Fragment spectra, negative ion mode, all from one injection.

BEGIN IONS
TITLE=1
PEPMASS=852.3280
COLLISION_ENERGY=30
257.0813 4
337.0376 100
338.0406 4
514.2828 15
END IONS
Unassigned. Retention time: 4.0 min.

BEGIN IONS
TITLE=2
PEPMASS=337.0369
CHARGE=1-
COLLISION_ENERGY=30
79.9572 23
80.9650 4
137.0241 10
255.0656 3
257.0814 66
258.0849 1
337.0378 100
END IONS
Likely formula C15H14O7S ([M-H]-, ion C15H13O7S-). Estimated probability 0.98. Retention time: 4.0 min.
Assigned peaks: 80.9650 HO3S-; 137.0241 C7H5O3-; 255.0656 C15H11O4- (loss of H2O3S); 257.0814 C15H13O4- (loss of SO3); 337.0378 C15H13O7S- precursor

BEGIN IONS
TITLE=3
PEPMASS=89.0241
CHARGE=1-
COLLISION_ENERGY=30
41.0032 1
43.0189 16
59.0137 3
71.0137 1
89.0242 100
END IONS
The ion is C3H5O3-. Estimated probability 1.00. Retention time: 4.0 min.
Assigned peaks: 41.0032 C2HO- (loss of CH4O2); 43.0189 C2H3O- (loss of CH2O2); 59.0137 C2H3O2- (loss of CH2O); 71.0137 C3H3O2- (loss of H2O); 89.0242 C3H5O3- precursor

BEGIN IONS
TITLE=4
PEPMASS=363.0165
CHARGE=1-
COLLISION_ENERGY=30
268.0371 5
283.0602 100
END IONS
Likely formula C16H12O8S ([M-H]-, ion C16H11O8S-). Estimated probability 0.96. Retention time: 3.9 min.
Assigned peaks: 283.0602 C16H11O5- (loss of SO3)

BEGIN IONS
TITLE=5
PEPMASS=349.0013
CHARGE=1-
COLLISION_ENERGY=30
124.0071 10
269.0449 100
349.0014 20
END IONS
Likely formula C15H10O8S ([M-H]-, ion C15H9O8S-). Estimated probability 0.93. Retention time: 3.9 min.
Assigned peaks: 269.0449 C15H9O5- (loss of SO3); 349.0014 C15H9O8S- precursor

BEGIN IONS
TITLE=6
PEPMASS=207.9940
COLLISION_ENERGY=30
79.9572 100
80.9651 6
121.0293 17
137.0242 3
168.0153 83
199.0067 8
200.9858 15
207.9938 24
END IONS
No confident match or formula. Retention time: 4.0 min.

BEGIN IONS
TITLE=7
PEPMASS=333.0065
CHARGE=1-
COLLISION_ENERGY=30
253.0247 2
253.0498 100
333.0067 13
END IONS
Likely formula C15H10O7S ([M-H]-, ion C15H9O7S-). Estimated probability 0.99. Retention time: 4.0 min.
Structure candidates for C15H10O7S [M-H]-, most likely first: 10% Daidzein 4'-sulfate, O=c1c(-c2ccc(OS(=O)(=O)O)cc2)coc2cc(O)ccc12; 3% [3-(4-hydroxyphenyl)-4-oxochromen-7-yl] hydrogen sulfate, O=c1c(-c2ccc(O)cc2)coc2cc(OS(=O)(=O)O)ccc12; 87% something else
Assigned peaks: 253.0498 C15H9O4- (loss of SO3); 333.0067 C15H9O7S- precursor

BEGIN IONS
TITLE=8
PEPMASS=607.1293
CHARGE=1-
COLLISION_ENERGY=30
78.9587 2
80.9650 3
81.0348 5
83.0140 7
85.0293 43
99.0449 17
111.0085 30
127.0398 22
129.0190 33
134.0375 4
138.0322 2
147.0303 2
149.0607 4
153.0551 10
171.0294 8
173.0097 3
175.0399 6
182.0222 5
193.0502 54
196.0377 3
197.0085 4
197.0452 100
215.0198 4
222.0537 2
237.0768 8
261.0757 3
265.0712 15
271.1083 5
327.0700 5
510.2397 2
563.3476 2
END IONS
Likely formula C27H28O16 ([M-H]-, ion C27H27O16-). Estimated probability 0.99. Retention time: 3.9 min.
Assigned peaks: 81.0348 C5H5O-; 83.0140 C4H3O2-; 85.0293 C4H5O2-; 99.0449 C5H7O2-; 111.0085 C5H3O3-; 127.0398 C6H7O3-; 129.0190 C5H5O4-; 149.0607 C9H9O2-; 153.0551 C8H9O3-; 171.0294 C7H7O5-; 175.0399 C10H7O3-; 193.0502 C10H9O4-; 197.0452 C9H9O5-; 215.0198 C8H7O7-; 237.0768 C12H13O5-; 265.0712 C13H13O6-

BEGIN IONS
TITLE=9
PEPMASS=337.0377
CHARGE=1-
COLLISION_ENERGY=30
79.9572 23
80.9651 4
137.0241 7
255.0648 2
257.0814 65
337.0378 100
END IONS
The ion is C15H13O7S-. Estimated probability 0.98. Retention time: 4.0 min.
Assigned peaks: 80.9651 HO3S-; 137.0241 C7H5O3-; 257.0814 C15H13O4- (loss of SO3); 337.0378 C15H13O7S- precursor

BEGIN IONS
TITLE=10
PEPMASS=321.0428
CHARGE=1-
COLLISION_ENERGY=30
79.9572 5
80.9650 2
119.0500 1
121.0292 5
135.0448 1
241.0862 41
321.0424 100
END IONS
Likely formula C15H14O6S ([M-H]-, ion C15H13O6S-). Estimated probability 0.99. Retention time: 4.0 min.
Structure candidates for C15H14O6S [M-H]-, most likely first: 44% O=S(=O)(O)Oc1ccc(C2COc3cc(O)ccc3C2)cc1; 3% O=S(=O)(O)Oc1ccc2c(c1)OCC(c1ccc(O)cc1)C2 (in silico); 53% something else
Assigned peaks: 80.9650 HO3S-; 121.0292 C7H5O2-; 241.0862 C15H13O3- (loss of SO3); 321.0424 C15H13O6S- precursor

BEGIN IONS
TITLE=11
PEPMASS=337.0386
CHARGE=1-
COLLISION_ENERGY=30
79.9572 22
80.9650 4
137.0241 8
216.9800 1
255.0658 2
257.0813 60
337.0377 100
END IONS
Likely formula C15H14O7S ([M-H]-, ion C15H13O7S-). Estimated probability 0.98. Retention time: 4.0 min.
Assigned peaks: 80.9650 HO3S-; 137.0241 C7H5O3-; 257.0813 C15H13O4- (loss of SO3); 337.0377 C15H13O7S- precursor

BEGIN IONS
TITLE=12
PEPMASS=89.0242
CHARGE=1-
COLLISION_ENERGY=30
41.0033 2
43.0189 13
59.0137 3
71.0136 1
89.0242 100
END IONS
The ion is C3H5O3-. Estimated probability 1.00. Retention time: 3.9 min.
Assigned peaks: 41.0033 C2HO- (loss of CH4O2); 43.0189 C2H3O- (loss of CH2O2); 59.0137 C2H3O2- (loss of CH2O); 71.0136 C3H3O2- (loss of H2O); 89.0242 C3H5O3- precursor

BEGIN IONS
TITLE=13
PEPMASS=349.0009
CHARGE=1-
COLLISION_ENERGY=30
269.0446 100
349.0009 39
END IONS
Likely formula C15H10O8S ([M-H]-, ion C15H9O8S-). Estimated probability 0.96. Retention time: 4.0 min.
Assigned peaks: 269.0446 C15H9O5- (loss of SO3); 349.0009 C15H9O8S- precursor

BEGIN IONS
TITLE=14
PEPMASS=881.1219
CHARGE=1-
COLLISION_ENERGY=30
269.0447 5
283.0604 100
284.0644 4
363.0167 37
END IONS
No annotation. Retention time: 3.9 min.

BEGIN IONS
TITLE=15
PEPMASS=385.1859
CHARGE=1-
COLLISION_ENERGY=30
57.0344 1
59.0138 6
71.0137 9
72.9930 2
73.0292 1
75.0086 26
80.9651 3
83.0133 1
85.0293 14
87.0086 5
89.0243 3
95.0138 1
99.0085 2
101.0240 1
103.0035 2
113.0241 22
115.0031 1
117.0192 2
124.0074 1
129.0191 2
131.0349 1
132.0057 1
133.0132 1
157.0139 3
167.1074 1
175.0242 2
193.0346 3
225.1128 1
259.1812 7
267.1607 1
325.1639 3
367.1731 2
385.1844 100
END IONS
The ion is C19H29O8-. Estimated probability 1.00. Retention time: 3.9 min.
Assigned peaks: 59.0138 C2H3O2-; 71.0137 C3H3O2-; 72.9930 C2HO3-; 73.0292 C3H5O2-; 75.0086 C2H3O3-; 85.0293 C4H5O2-; 87.0086 C3H3O3-; 89.0243 C3H5O3-; 99.0085 C4H3O3-; 101.0240 C4H5O3-; 103.0035 C3H3O4-; 113.0241 C5H5O3-; 115.0031 C4H3O4-; 117.0192 C4H5O4-; 129.0191 C5H5O4-; 131.0349 C5H7O4-; 157.0139 C6H5O5-; 175.0242 C6H7O6-; 193.0346 C6H9O7- (loss of C13H20O); 385.1844 C19H29O8- precursor

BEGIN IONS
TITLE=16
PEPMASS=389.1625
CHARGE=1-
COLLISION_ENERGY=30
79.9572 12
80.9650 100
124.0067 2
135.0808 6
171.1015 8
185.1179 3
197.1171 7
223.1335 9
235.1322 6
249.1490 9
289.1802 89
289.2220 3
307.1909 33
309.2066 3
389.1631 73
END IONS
The ion is C18H29O7S-. Estimated probability 0.95. Retention time: 4.0 min.
Assigned peaks: 80.9650 HO3S-; 135.0808 C9H11O-; 171.1015 C9H15O3-; 197.1171 C11H17O3- (loss of C7H12O4S); 223.1335 C13H19O3- (loss of C5H10O4S); 249.1490 C15H21O3- (loss of C3H8O4S); 289.1802 C18H25O3- (loss of H4O4S); 307.1909 C18H27O4- (loss of H2O3S); 389.1631 C18H29O7S- precursor

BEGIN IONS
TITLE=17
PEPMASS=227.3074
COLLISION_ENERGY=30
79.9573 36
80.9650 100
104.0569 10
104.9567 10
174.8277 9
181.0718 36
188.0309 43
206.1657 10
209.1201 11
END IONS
No annotation. Retention time: 4.0 min.

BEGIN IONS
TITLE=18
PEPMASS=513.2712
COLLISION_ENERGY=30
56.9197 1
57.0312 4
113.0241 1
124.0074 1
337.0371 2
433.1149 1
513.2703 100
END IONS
Unknown. Retention time: 3.9 min.

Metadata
Species: Mus musculus
Mass spectrometer: Thermo Orbitrap Exploris 120
Time: 8 weeks
Dose: 12 mg/kg
Material: ileal contents
Extract: 80% methanol-water
Strain: C57BL/6J
Treatment: sodium fluoride (gavage)
Data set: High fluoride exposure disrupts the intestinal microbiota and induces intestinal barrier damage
